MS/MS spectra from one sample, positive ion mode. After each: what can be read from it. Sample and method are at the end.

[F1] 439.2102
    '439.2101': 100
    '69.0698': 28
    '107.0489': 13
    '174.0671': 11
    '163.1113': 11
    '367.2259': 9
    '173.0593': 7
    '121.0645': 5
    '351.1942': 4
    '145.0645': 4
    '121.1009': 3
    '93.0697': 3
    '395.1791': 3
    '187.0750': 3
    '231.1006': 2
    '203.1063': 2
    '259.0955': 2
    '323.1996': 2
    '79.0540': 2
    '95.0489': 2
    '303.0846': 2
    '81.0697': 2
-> Likely formula C26H30O6 ([M+H]+, ion C26H31O6+). Retention time: 365 s.
Peaks:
  m/z 439.2101 C26H31O6+ (precursor)
  m/z 367.2259 C24H31O3+
  m/z 351.1942 C23H27O3+
  m/z 323.1996 C22H27O2+
  m/z 303.0846 C16H15O6+
  m/z 259.0955 C15H15O4+
  m/z 231.1006 C14H15O3+
  m/z 203.1063 C13H15O2+
  m/z 187.0750 C12H11O2+
  m/z 174.0671 C11H10O2+•
  m/z 173.0593 C11H9O2+
  m/z 163.1113 C11H15O+
  m/z 145.0645 C10H9O+
  m/z 121.0645 C8H9O+
  m/z 107.0489 C7H7O+
  m/z 95.0489 C6H7O+
  m/z 93.0697 C7H9+
  m/z 81.0697 C6H9+
  m/z 79.0540 C6H7+
  m/z 69.0698 C5H9+
Candidates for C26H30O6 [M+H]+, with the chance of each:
  0.10 CCC(C)C=CC=CC=CC(=O)C=C(O)C1=C2CC3=C(COC(C)C3)C(=O)C2(C)OC1=O (in silico)
  0.90 other

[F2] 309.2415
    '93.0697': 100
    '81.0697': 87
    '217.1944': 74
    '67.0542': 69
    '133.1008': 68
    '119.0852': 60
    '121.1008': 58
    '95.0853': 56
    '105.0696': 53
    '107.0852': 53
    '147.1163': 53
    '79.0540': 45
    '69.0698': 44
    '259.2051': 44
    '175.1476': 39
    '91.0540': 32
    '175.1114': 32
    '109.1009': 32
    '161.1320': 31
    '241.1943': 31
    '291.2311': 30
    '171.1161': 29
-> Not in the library, but it fragments like FA 20:3 offset by +1.9793 = +O -CH2. So [M+H]+ of C19H32O3. The link is tentative. Retention time: 367 s.
Peaks:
  m/z 291.2311 C19H31O2+
  m/z 175.1476 C13H19+
  m/z 147.1163 C11H15+
  m/z 133.1008 C10H13+
  m/z 119.0852 C9H11+
  m/z 109.1009 C8H13+
  m/z 107.0852 C8H11+
  m/z 105.0696 C8H9+
  m/z 95.0853 C7H11+
  m/z 93.0697 C7H9+
  m/z 91.0540 C7H7+
  m/z 81.0697 C6H9+
  m/z 79.0540 C6H7+
  m/z 69.0698 C5H9+
  m/z 67.0542 C5H7+

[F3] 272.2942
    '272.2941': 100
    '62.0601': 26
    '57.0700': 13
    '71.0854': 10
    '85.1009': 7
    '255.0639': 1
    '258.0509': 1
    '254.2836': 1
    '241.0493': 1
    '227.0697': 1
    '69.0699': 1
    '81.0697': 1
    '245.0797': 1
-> Likely formula C17H37NO ([M+H]+, ion C17H38NO+). Retention time: 371 s.
Peaks:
  m/z 272.2941 C17H38NO+ (precursor)
  m/z 85.1009 C6H13+
  m/z 71.0854 C5H11+
  m/z 62.0601 C2H8NO+
  m/z 57.0700 C4H9+
Candidates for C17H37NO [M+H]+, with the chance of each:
  0.12 CCCCCCCCCCCCCC(C)NCCO (in silico)
  0.10 2-pentadecoxyethanamine, CCCCCCCCCCCCCCCOCCN
  0.78 other

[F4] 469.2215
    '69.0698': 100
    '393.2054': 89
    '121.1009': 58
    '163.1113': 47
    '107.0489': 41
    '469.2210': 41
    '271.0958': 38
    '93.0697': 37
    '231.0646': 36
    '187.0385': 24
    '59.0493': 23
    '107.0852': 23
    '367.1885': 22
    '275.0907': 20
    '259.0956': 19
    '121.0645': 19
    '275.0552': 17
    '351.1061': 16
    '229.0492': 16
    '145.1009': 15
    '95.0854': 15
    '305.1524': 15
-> Composition C27H33O7+; not identified further. Retention time: 374 s.
Peaks:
  m/z 469.2210 C27H33O7+ (precursor)
  m/z 393.2054 C25H29O4+
  m/z 367.1885 C23H27O4+
  m/z 305.1524 C21H21O2+
  m/z 275.0907 C15H15O5+
  m/z 275.0552 C14H11O6+
  m/z 271.0958 C16H15O4+
  m/z 259.0956 C15H15O4+
  m/z 231.0646 C13H11O4+
  m/z 229.0492 C13H9O4+
  m/z 187.0385 C11H7O3+
  m/z 163.1113 C11H15O+
  m/z 145.1009 C11H13+
  m/z 121.0645 C8H9O+
  m/z 107.0852 C8H11+
  m/z 107.0489 C7H7O+
  m/z 95.0854 C7H11+
  m/z 93.0697 C7H9+
  m/z 69.0698 C5H9+
  m/z 59.0493 C3H7O+

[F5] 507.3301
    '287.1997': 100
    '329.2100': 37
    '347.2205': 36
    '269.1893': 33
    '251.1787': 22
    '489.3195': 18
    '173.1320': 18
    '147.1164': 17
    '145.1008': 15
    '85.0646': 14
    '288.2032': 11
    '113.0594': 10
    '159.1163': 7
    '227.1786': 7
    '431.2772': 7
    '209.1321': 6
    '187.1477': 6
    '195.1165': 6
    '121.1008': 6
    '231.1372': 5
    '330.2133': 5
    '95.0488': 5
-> Composition C29H47O7+; not identified further. Retention time: 375 s.
Peaks:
  m/z 489.3195 C29H45O6+
  m/z 431.2772 C26H39O5+
  m/z 347.2205 C21H31O4+
  m/z 329.2100 C21H29O3+
  m/z 287.1997 C19H27O2+
  m/z 269.1893 C19H25O+
  m/z 251.1787 C19H23+
  m/z 231.1372 C15H19O2+
  m/z 227.1786 C17H23+
  m/z 209.1321 C16H17+
  m/z 195.1165 C15H15+
  m/z 187.1477 C14H19+
  m/z 173.1320 C13H17+
  m/z 159.1163 C12H15+
  m/z 147.1164 C11H15+
  m/z 145.1008 C11H13+
  m/z 113.0594 C6H9O2+
  m/z 95.0488 C6H7O+
  m/z 85.0646 C5H9O+

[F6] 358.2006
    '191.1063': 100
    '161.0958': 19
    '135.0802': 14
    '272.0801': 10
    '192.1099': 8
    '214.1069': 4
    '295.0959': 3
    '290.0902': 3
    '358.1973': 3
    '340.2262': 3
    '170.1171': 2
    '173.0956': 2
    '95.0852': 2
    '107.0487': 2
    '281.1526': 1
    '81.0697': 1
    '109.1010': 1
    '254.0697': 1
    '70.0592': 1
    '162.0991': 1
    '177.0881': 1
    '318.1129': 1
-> Putatively Bisphenol A diglycidyl ether (C21H24O4, [M+NH4]+): CC(C)(c1ccc(OCC2CO2)cc1)c1ccc(OCC2CO2)cc1. Retention time: 376 s.
Peaks:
  m/z 358.1973 C21H28NO4+ (precursor)
  m/z 281.1526 C19H21O2+
  m/z 191.1063 C12H15O2+ from *C(C)(C)c1ccc(OCC2CO2)cc1
  m/z 173.0956 C12H13O+
  m/z 161.0958 C11H13O+
  m/z 135.0802 C9H11O+
  m/z 107.0487 C7H7O+

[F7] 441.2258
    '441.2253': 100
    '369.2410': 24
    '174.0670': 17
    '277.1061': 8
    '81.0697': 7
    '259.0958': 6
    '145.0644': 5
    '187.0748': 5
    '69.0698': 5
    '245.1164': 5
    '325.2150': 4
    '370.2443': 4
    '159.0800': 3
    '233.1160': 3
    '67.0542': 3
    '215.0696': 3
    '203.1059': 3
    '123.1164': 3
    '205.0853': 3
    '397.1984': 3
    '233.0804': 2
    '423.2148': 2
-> Best ion formula, uncertain: C26H33O6+. Retention time: 378 s.
Peaks:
  m/z 441.2253 C26H33O6+ (precursor)
  m/z 423.2148 C26H31O5+
  m/z 397.1984 C24H29O5+
  m/z 369.2410 C24H33O3+
  m/z 325.2150 C22H29O2+
  m/z 277.1061 C15H17O5+
  m/z 259.0958 C15H15O4+
  m/z 245.1164 C15H17O3+
  m/z 233.1160 C14H17O3+
  m/z 233.0804 C13H13O4+
  m/z 215.0696 C13H11O3+
  m/z 205.0853 C12H13O3+
  m/z 203.1059 C13H15O2+
  m/z 187.0748 C12H11O2+
  m/z 174.0670 C11H10O2+•
  m/z 159.0800 C11H11O+
  m/z 145.0644 C10H9O+
  m/z 123.1164 C9H15+
  m/z 81.0697 C6H9+
  m/z 69.0698 C5H9+
  m/z 67.0542 C5H7+

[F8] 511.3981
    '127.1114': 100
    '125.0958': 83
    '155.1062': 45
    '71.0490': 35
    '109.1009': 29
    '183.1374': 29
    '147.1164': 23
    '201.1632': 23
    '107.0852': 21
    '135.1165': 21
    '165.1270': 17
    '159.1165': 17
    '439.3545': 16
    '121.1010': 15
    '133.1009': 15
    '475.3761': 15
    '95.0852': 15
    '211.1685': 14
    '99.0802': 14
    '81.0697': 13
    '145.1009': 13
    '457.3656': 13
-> Likely formula C30H54O6 ([M+H]+, ion C30H55O6+). Retention time: 378 s.
Peaks:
  m/z 475.3761 C30H51O4+
  m/z 457.3656 C30H49O3+
  m/z 439.3545 C30H47O2+
  m/z 211.1685 C13H23O2+
  m/z 201.1632 C15H21+
  m/z 183.1374 C11H19O2+
  m/z 165.1270 C11H17O+
  m/z 159.1165 C12H15+
  m/z 155.1062 C9H15O2+
  m/z 147.1164 C11H15+
  m/z 145.1009 C11H13+
  m/z 135.1165 C10H15+
  m/z 133.1009 C10H13+
  m/z 127.1114 C8H15O+
  m/z 125.0958 C8H13O+
  m/z 109.1009 C8H13+
  m/z 107.0852 C8H11+
  m/z 99.0802 C6H11O+
  m/z 95.0852 C7H11+
  m/z 81.0697 C6H9+
  m/z 71.0490 C4H7O+

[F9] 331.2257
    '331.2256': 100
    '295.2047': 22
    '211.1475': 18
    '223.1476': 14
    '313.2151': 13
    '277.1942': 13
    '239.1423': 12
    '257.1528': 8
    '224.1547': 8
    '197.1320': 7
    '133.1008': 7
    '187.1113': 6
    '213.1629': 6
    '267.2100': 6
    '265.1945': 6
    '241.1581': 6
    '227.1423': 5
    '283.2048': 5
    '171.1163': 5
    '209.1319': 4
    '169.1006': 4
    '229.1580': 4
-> Level 3: related to the [M+H-2H2O]+ ion of 1beta-Hydroxycholic acid, CC(CCC(=O)O)C1CCC2C3C(O)CC4CC(O)CC(O)C4(C)C3CC(O)C12C, with -C3H6O (-58.0419 Da). Ion formula C21H31O3+. The scaffold is a hypothesis. Retention time: 379 s.
Peaks:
  m/z 331.2256 C21H31O3+ (precursor)
  m/z 313.2151 C21H29O2+
  m/z 295.2047 C21H27O+
  m/z 277.1942 C21H25+
  m/z 241.1581 C17H21O+
  m/z 229.1580 C16H21O+
  m/z 227.1423 C16H19O+
  m/z 213.1629 C16H21+
  m/z 211.1475 C16H19+
  m/z 197.1320 C15H17+
  m/z 187.1113 C13H15O+
  m/z 171.1163 C13H15+
  m/z 169.1006 C13H13+
  m/z 133.1008 C10H13+

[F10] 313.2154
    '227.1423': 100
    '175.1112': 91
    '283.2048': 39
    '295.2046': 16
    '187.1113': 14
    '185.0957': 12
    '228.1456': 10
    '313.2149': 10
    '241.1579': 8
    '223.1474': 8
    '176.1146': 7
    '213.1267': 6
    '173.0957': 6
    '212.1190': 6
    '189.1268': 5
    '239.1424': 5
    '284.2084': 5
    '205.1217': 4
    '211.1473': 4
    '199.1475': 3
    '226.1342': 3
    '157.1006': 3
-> Composition C21H29O2+; not identified further. Retention time: 379 s.
Peaks:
  m/z 313.2149 C21H29O2+ (precursor)
  m/z 295.2046 C21H27O+
  m/z 283.2048 C20H27O+
  m/z 241.1579 C17H21O+
  m/z 239.1424 C17H19O+
  m/z 227.1423 C16H19O+
  m/z 223.1474 C17H19+
  m/z 213.1267 C15H17O+
  m/z 211.1473 C16H19+
  m/z 205.1217 C13H17O2+
  m/z 189.1268 C13H17O+
  m/z 187.1113 C13H15O+
  m/z 185.0957 C13H13O+
  m/z 175.1112 C12H15O+
  m/z 173.0957 C12H13O+

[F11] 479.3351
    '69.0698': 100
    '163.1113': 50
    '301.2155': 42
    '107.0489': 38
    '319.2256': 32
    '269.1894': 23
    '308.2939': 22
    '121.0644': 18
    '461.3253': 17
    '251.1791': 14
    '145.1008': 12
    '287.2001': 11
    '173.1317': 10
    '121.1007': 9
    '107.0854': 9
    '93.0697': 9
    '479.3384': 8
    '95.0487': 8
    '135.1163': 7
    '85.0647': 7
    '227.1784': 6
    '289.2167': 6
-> Best ion formula, uncertain: C28H47O6+. Retention time: 383 s.
Peaks:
  m/z 479.3384 C28H47O6+ (precursor)
  m/z 461.3253 C28H45O5+
  m/z 319.2256 C20H31O3+
  m/z 301.2155 C20H29O2+
  m/z 287.2001 C19H27O2+
  m/z 251.1791 C19H23+
  m/z 227.1784 C17H23+
  m/z 173.1317 C13H17+
  m/z 163.1113 C11H15O+
  m/z 145.1008 C11H13+
  m/z 135.1163 C10H15+
  m/z 121.0644 C8H9O+
  m/z 107.0854 C8H11+
  m/z 107.0489 C7H7O+
  m/z 95.0487 C6H7O+
  m/z 93.0697 C7H9+
  m/z 85.0647 C5H9O+
  m/z 69.0698 C5H9+

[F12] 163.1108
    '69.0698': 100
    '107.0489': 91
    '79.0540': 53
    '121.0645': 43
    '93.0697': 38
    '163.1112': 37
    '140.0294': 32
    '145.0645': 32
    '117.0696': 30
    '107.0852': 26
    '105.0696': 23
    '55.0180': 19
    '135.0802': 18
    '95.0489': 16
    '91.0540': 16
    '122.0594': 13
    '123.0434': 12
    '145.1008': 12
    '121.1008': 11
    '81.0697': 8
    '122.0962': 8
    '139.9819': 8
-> Composition C11H15O+; not identified further. Retention time: 384 s.
Peaks:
  m/z 163.1112 C11H15O+ (precursor)
  m/z 145.1008 C11H13+
  m/z 135.0802 C9H11O+
  m/z 121.0645 C8H9O+
  m/z 117.0696 C9H9+
  m/z 107.0852 C8H11+
  m/z 107.0489 C7H7O+
  m/z 105.0696 C8H9+
  m/z 95.0489 C6H7O+
  m/z 93.0697 C7H9+
  m/z 91.0540 C7H7+
  m/z 81.0697 C6H9+
  m/z 79.0540 C6H7+
  m/z 69.0698 C5H9+
  m/z 55.0180 C3H3O+

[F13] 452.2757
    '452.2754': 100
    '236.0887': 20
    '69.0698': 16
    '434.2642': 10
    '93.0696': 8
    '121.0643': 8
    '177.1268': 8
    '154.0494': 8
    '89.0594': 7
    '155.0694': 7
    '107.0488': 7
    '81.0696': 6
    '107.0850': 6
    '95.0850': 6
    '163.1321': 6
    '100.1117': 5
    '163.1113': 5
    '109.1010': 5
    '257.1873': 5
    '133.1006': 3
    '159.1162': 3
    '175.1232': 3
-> Likely formula C26H39NO4 ([M+Na]+, ion C26H39NNaO4+). Retention time: 386 s.
Peaks:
  m/z 452.2754 C26H39NNaO4+ (precursor)
  m/z 434.2642 C26H37NNaO3+
  m/z 257.1873 C16H26NaO+
  m/z 236.0887 C10H15NNaO4+
  m/z 177.1268 C12H17O+
  m/z 163.1321 C8H19O3+
  m/z 163.1113 C11H15O+
  m/z 159.1162 C12H15+
  m/z 155.0694 C8H11O3+
  m/z 154.0494 C7H8NO3+
  m/z 133.1006 C10H13+
  m/z 121.0643 C8H9O+
  m/z 109.1010 C8H13+
  m/z 107.0850 C8H11+
  m/z 107.0488 C7H7O+
  m/z 100.1117 C6H14N+
  m/z 95.0850 C7H11+
  m/z 93.0696 C7H9+
  m/z 81.0696 C6H9+
  m/z 69.0698 C5H9+

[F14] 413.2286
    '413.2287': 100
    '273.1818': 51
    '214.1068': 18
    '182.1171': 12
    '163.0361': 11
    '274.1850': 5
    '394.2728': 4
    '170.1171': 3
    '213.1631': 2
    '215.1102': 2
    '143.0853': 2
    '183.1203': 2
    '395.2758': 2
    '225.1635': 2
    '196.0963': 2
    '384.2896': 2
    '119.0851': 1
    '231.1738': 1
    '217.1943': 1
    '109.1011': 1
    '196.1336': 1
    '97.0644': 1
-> Likely formula C23H34O5 ([M+Na]+, ion C23H34NaO5+). Retention time: 396 s.
Peaks:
  m/z 413.2287 C23H34NaO5+ (precursor)
  m/z 273.1818 C16H26NaO2+
  m/z 213.1631 C16H21+
  m/z 163.0361 C7H8NaO3+
Candidates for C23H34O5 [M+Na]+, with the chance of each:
  0.42 Tricycloalternarene D, CC(=O)COC(C)CCCC(C)C1=CCC2(C)OC3=C(CC12)C(=O)C(O)CC3
  0.10 CC(=O)OCC(C)CCCC(C)C1=CCC2(C)OC3=C(CC12)C(=O)C(O)CC3
  0.48 other

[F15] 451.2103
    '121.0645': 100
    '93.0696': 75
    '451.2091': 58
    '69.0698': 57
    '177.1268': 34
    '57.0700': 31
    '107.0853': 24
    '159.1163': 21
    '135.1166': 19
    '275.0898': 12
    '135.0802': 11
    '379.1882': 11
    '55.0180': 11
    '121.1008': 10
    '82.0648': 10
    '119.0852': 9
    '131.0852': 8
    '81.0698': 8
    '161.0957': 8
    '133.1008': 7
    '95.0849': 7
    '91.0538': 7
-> Composition C27H31O6+; not identified further. Retention time: 398 s.
Peaks:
  m/z 451.2091 C27H31O6+ (precursor)
  m/z 379.1882 C24H27O4+
  m/z 275.0898 C15H15O5+
  m/z 177.1268 C12H17O+
  m/z 161.0957 C11H13O+
  m/z 159.1163 C12H15+
  m/z 135.1166 C10H15+
  m/z 135.0802 C9H11O+
  m/z 133.1008 C10H13+
  m/z 131.0852 C10H11+
  m/z 121.0645 C8H9O+
  m/z 119.0852 C9H11+
  m/z 107.0853 C8H11+
  m/z 95.0849 C7H11+
  m/z 93.0696 C7H9+
  m/z 91.0538 C7H7+
  m/z 81.0698 C6H9+
  m/z 69.0698 C5H9+
  m/z 57.0700 C4H9+
  m/z 55.0180 C3H3O+

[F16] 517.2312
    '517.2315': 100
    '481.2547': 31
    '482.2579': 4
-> Likely formula C27H39ClO6 ([M+Na]+, ion C27H39ClNaO6+). Retention time: 399 s.
Peaks:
  m/z 517.2315 C27H39ClNaO6+ (precursor)
  m/z 481.2547 C27H38NaO6+

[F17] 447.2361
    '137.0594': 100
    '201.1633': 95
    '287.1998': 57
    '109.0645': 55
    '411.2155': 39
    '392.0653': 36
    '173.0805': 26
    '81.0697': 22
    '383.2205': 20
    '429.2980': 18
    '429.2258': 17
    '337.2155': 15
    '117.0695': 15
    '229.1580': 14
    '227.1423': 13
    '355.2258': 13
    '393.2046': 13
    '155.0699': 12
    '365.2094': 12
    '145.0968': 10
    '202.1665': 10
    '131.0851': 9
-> Composition C25H35O7+; not identified further. Retention time: 400 s.
Peaks:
  m/z 429.2258 C25H33O6+
  m/z 411.2155 C25H31O5+
  m/z 393.2046 C25H29O4+
  m/z 383.2205 C24H31O4+
  m/z 365.2094 C24H29O3+
  m/z 355.2258 C23H31O3+
  m/z 337.2155 C23H29O2+
  m/z 287.1998 C19H27O2+
  m/z 229.1580 C16H21O+
  m/z 227.1423 C16H19O+
  m/z 201.1633 C15H21+
  m/z 173.0805 C8H13O4+
  m/z 155.0699 C8H11O3+
  m/z 137.0594 C8H9O2+
  m/z 131.0851 C10H11+
  m/z 117.0695 C9H9+
  m/z 109.0645 C7H9O+
  m/z 81.0697 C6H9+

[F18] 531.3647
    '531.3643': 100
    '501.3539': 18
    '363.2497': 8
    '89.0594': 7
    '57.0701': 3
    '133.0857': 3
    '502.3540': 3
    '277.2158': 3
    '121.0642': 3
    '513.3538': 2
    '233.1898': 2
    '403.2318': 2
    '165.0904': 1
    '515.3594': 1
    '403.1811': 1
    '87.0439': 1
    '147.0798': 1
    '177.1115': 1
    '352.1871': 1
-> Likely formula C30H52O6 ([M+Na]+, ion C30H52NaO6+). Retention time: 402 s.
Peaks:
  m/z 531.3643 C30H52NaO6+ (precursor)
  m/z 513.3538 C30H50NaO5+
  m/z 501.3539 C29H50NaO5+
  m/z 363.2497 C20H36NaO4+
  m/z 277.2158 C18H29O2+
  m/z 233.1898 C16H25O+
  m/z 165.0904 C10H13O2+
  m/z 121.0642 C8H9O+
  m/z 57.0701 C4H9+

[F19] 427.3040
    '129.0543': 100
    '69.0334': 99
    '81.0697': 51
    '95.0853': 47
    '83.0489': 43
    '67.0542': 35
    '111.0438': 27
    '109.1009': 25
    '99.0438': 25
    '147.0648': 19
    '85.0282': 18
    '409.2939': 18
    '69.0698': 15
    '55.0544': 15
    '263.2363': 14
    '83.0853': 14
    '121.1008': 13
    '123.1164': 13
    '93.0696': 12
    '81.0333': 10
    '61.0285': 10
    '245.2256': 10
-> Composition C24H43O6+; not identified further. Retention time: 407 s.
Peaks:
  m/z 409.2939 C24H41O5+
  m/z 263.2363 C18H31O+
  m/z 245.2256 C18H29+
  m/z 147.0648 C6H11O4+
  m/z 129.0543 C6H9O3+
  m/z 123.1164 C9H15+
  m/z 111.0438 C6H7O2+
  m/z 109.1009 C8H13+
  m/z 99.0438 C5H7O2+
  m/z 95.0853 C7H11+
  m/z 93.0696 C7H9+
  m/z 85.0282 C4H5O2+
  m/z 83.0853 C6H11+
  m/z 83.0489 C5H7O+
  m/z 81.0697 C6H9+
  m/z 81.0333 C5H5O+
  m/z 69.0698 C5H9+
  m/z 69.0334 C4H5O+
  m/z 67.0542 C5H7+
  m/z 61.0285 C2H5O2+
  m/z 55.0544 C4H7+
Candidates, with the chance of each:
  0.09 CCCCCC=CCC=CCCCCCCCC(=O)OC(CO)C1OCC(O)C1O as [M+H]+
  0.04 CCCCCCC(O)CC=CCCCCCCCC(=O)OC(CO)C1OCC(O)C1O as [M+H-H2O]+
  0.87 other

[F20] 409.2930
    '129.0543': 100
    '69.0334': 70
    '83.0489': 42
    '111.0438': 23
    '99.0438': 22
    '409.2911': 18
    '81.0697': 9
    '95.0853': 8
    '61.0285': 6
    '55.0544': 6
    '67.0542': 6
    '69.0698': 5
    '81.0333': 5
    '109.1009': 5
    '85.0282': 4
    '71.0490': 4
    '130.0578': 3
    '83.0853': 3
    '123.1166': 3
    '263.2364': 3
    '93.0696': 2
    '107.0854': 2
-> Precursor ion composition C24H41O5+; no structure assigned. Co-elutes with F19, which gives this ion as a fragment: possibly formed in the source. Retention time: 407 s.
Peaks:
  m/z 409.2911 C24H41O5+ (precursor)
  m/z 129.0543 C6H9O3+
  m/z 111.0438 C6H7O2+
  m/z 109.1009 C8H13+
  m/z 99.0438 C5H7O2+
  m/z 95.0853 C7H11+
  m/z 83.0489 C5H7O+
  m/z 81.0697 C6H9+
  m/z 81.0333 C5H5O+
  m/z 69.0698 C5H9+
  m/z 69.0334 C4H5O+
  m/z 67.0542 C5H7+
  m/z 61.0285 C2H5O2+
  m/z 55.0544 C4H7+

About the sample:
Sample origin: Alternaria
Instrument: Q Exactive
Material: fungal culture extract
Extract: ethyl acetate
Time: 3 weeks
Method: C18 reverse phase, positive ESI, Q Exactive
Data set: Chemical and Genetic Fungal Diversity
